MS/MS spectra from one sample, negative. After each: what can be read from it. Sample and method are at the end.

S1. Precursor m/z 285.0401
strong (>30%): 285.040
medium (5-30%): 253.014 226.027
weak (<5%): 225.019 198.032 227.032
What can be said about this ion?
Composition C15H9O6-; not identified further. Estimated probability 1.00.

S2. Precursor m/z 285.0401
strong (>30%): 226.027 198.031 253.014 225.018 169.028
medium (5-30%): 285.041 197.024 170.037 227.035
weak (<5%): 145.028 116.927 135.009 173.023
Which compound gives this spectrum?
Composition C15H9O6-; not identified further. Estimated probability 1.00.
Assigned peaks: 170.037 C11H6O2-•; 227.035 C13H7O4- (C2H2O2 lost); 285.041 C15H9O6- precursor

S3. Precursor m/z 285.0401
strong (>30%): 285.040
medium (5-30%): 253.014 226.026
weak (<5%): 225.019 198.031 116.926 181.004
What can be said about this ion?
Likely formula C15H10O6 ([M-H]-, ion C15H9O6-). Estimated probability 1.00.

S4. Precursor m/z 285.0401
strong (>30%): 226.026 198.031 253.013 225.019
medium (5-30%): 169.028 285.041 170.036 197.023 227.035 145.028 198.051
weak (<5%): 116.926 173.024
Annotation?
Composition C15H9O6-; not identified further. Estimated probability 1.00.
Assigned peaks: 227.035 C13H7O4- (C2H2O2 lost); 285.041 C15H9O6- precursor

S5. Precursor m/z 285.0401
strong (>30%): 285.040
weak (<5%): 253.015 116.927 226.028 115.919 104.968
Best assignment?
Likely formula C15H10O6 ([M-H]-, ion C15H9O6-). Estimated probability 0.99.
Chance of each structure for C15H10O6 [M-H]-: 2-hydroxyvertixanthone, COC(=O)c1c(O)ccc2oc3cccc(O)c3c(=O)c12 12%; methyl 3,8-dihydroxy-9-oxoxanthene-4-carboxylate, COC(=O)c1c(O)ccc2c(=O)c3c(O)cccc3oc12 5%; Nigricanin, COC1Oc2c(O)ccc3c(=O)oc4c(O)ccc1c4c23 4%; something else 79%

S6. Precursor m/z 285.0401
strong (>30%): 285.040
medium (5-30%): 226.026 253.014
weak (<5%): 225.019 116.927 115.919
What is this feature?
Composition C15H9O6-; not identified further. Estimated probability 1.00.

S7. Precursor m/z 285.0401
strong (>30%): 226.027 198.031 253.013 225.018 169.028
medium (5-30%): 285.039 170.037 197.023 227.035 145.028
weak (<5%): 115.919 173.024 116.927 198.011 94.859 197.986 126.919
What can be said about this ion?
Composition C15H9O6-; not identified further. Estimated probability 1.00.
Assigned peaks: 170.037 C11H6O2-•; 227.035 C13H7O4- (C2H2O2 lost); 285.039 C15H9O6- precursor

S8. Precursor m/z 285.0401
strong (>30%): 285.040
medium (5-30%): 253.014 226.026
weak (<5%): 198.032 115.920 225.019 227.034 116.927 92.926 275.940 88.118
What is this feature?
Likely formula C15H10O6 ([M-H]-, ion C15H9O6-). Estimated probability 0.99.
Assigned peaks: 227.034 C13H7O4- (C2H2O2 lost); 285.040 C15H9O6- precursor
